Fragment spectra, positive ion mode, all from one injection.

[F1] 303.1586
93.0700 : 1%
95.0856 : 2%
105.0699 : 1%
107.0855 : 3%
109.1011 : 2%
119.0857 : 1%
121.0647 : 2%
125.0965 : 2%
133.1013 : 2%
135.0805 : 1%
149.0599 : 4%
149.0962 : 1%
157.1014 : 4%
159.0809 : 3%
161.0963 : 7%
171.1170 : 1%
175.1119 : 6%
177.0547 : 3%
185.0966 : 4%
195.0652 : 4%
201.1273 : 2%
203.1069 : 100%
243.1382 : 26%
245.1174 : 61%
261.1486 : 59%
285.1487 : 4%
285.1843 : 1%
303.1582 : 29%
Composition C18H23O4+; not identified further. Confidence 1.00. RT = 9.7 min.
Peaks: 161.0963: C11H13O+ (C7H10O3 lost); 175.1119: C12H15O+ (C6H8O3 lost); 185.0966: C13H13O+ (C5H10O3 lost); 203.1069: C13H15O2+ (C5H8O2 lost); 243.1382: C16H19O2+ (C2H4O2 lost); 245.1174: C15H17O3+ (C3H6O lost); 261.1486: C16H21O3+ (C2H2O lost); 303.1582: C18H23O4+ (precursor)

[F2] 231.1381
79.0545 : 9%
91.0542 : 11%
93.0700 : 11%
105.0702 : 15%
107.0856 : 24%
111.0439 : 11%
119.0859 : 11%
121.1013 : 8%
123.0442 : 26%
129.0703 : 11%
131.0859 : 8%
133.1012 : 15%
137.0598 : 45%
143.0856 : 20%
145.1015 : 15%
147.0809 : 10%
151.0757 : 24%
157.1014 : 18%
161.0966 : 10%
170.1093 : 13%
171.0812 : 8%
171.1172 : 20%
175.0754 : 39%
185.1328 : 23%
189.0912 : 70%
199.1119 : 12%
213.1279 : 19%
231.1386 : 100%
Composition C15H19O2+; not identified further. Confidence 1.00. RT = 9.7 min.
Peaks: 79.0545: C6H7+ (C9H12O2 lost); 91.0542: C7H7+ (C8H12O2 lost); 93.0700: C7H9+ (C8H10O2 lost); 105.0702: C8H9+ (C7H10O2 lost); 107.0856: C8H11+ (C7H8O2 lost); 111.0439: C6H7O2+ (C9H12 lost); 119.0859: C9H11+ (C6H8O2 lost); 121.1013: C9H13+ (C6H6O2 lost); 123.0442: C7H7O2+ (C8H12 lost); 129.0703: C10H9+ (C5H10O2 lost); 131.0859: C10H11+ (C5H8O2 lost); 133.1012: C10H13+ (C5H6O2 lost); 137.0598: C8H9O2+ (C7H10 lost); 143.0856: C11H11+ (C4H8O2 lost); 145.1015: C11H13+ (C4H6O2 lost); 147.0809: C10H11O+ (C5H8O lost); 151.0757: C9H11O2+ (C6H8 lost); 157.1014: C12H13+ (C3H6O2 lost); 161.0966: C11H13O+ (C4H6O lost); 170.1093: C13H14+•; 171.0812: C12H11O+ (C3H8O lost); 171.1172: C13H15+ (C2H4O2 lost); 175.0754: C11H11O2+ (C4H8 lost); 185.1328: C14H17+ (CH2O2 lost); 189.0912: C12H13O2+ (C3H6 lost); 199.1119: C14H15O+ (CH4O lost); 213.1279: C15H17O+ (H2O lost); 231.1386: C15H19O2+ (precursor)

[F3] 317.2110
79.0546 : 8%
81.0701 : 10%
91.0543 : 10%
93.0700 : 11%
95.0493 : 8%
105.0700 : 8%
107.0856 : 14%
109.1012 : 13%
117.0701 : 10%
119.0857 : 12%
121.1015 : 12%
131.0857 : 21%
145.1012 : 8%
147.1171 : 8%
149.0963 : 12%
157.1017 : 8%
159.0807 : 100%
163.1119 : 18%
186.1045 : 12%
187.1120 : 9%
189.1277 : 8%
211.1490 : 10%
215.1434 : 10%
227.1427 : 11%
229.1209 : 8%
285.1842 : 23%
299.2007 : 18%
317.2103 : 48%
C20H29O3+; most likely C20H28O3 as [M+H]+. No structure assigned. Confidence 0.85. RT = 9.8 min.
Possible structures for C20H28O3 [M+H]+ (probability): 5,6-epoxyretinoate, CC(C=CC12OC1(C)CCCC2(C)C)=CC=CC(C)=CC(=O)O 39%; hydroxyretinoate, CC(C=CC1=C(C)C(O)CCC1(C)C)=CC=CC(C)=CC(=O)O 19%; Cafestol, CC12CCc3occc3C1CCC13CC(CCC12)C(O)(CO)C3 8%; COC(=O)C=C(C)C=CC=C(C)C=CC1=C(C)C(O)CCC1C 7%; none of these 27%
Peaks: 79.0546: C6H7+; 81.0701: C6H9+; 91.0543: C7H7+; 93.0700: C7H9+; 95.0493: C6H7O+; 105.0700: C8H9+; 107.0856: C8H11+; 109.1012: C8H13+; 117.0701: C9H9+; 119.0857: C9H11+ (C11H18O3 lost); 121.1015: C9H13+ (C11H16O3 lost); 131.0857: C10H11+ (C10H18O3 lost); 145.1012: C11H13+ (C9H16O3 lost); 147.1171: C11H15+ (C9H14O3 lost); 149.0963: C10H13O+ (C10H16O2 lost); 157.1017: C12H13+ (C8H16O3 lost); 159.0807: C11H11O+ (C9H18O2 lost); 163.1119: C11H15O+ (C9H14O2 lost); 186.1045: C13H14O+•; 187.1120: C13H15O+ (C7H14O2 lost); 189.1277: C13H17O+ (C7H12O2 lost); 211.1490: C16H19+ (C4H10O3 lost); 215.1434: C15H19O+ (C5H10O2 lost); 227.1427: C16H19O+ (C4H10O2 lost); 285.1842: C19H25O2+ (CH4O lost); 299.2007: C20H27O2+ (H2O lost); 317.2103: C20H29O3+ (precursor)

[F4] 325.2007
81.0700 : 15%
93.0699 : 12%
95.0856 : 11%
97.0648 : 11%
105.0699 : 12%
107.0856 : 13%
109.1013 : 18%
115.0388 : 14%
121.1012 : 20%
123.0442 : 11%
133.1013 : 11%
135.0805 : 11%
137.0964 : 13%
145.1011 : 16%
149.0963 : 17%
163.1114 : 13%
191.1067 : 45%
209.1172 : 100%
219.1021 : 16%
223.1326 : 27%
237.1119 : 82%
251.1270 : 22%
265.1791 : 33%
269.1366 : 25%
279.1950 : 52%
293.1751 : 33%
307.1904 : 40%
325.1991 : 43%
Composition C18H29O5+; not identified further. Confidence 0.97. RT = 9.8 min.
Peaks: 81.0700: C6H9+; 93.0699: C7H9+; 95.0856: C7H11+; 97.0648: C6H9O+; 105.0699: C8H9+; 107.0856: C8H11+; 109.1013: C8H13+; 115.0388: C5H7O3+; 121.1012: C9H13+; 123.0442: C7H7O2+; 133.1013: C10H13+ (C8H16O5 lost); 135.0805: C9H11O+ (C9H18O4 lost); 137.0964: C9H13O+ (C9H16O4 lost); 145.1011: C11H13+ (C7H16O5 lost); 149.0963: C10H13O+ (C8H16O4 lost); 163.1114: C11H15O+ (C7H14O4 lost); 191.1067: C12H15O2+ (C6H14O3 lost); 209.1172: C12H17O3+ (C6H12O2 lost); 223.1326: C13H19O3+ (C5H10O2 lost); 237.1119: C13H17O4+ (C5H12O lost); 251.1270: C14H19O4+ (C4H10O lost); 265.1791: C16H25O3+ (C2H4O2 lost); 279.1950: C17H27O3+ (CH2O2 lost); 293.1751: C17H25O4+ (CH4O lost); 307.1904: C18H27O4+ (H2O lost); 325.1991: C18H29O5+ (precursor)

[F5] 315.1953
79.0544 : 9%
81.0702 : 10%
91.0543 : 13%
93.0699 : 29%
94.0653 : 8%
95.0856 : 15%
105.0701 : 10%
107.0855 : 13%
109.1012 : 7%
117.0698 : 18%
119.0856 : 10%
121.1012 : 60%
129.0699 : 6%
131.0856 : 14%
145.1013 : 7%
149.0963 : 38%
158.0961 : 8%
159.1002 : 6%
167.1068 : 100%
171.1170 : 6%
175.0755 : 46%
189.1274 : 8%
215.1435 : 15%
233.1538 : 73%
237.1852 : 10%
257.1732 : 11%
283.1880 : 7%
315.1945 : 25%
Composition C20H27O3+; not identified further. Confidence 1.00. RT = 9.8 min.
Peaks: 79.0544: C6H7+; 81.0702: C6H9+; 91.0543: C7H7+; 93.0699: C7H9+; 95.0856: C7H11+; 105.0701: C8H9+; 107.0855: C8H11+; 109.1012: C8H13+; 117.0698: C9H9+ (C11H18O3 lost); 119.0856: C9H11+ (C11H16O3 lost); 121.1012: C9H13+ (C11H14O3 lost); 129.0699: C10H9+ (C10H18O3 lost); 131.0856: C10H11+ (C10H16O3 lost); 145.1013: C11H13+ (C9H14O3 lost); 149.0963: C10H13O+ (C10H14O2 lost); 167.1068: C10H15O2+ (C10H12O lost); 171.1170: C13H15+ (C7H12O3 lost); 175.0755: C11H11O2+ (C9H16O lost); 189.1274: C13H17O+ (C7H10O2 lost); 215.1435: C15H19O+ (C5H8O2 lost); 233.1538: C15H21O2+ (C5H6O lost); 315.1945: C20H27O3+ (precursor)

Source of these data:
Species: Pseudo-nitzschia delicatissima
MS platform: Q-Exactive
Sample: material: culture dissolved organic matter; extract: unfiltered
Data set: Pseudonitzschia Metabolomes
MassIVE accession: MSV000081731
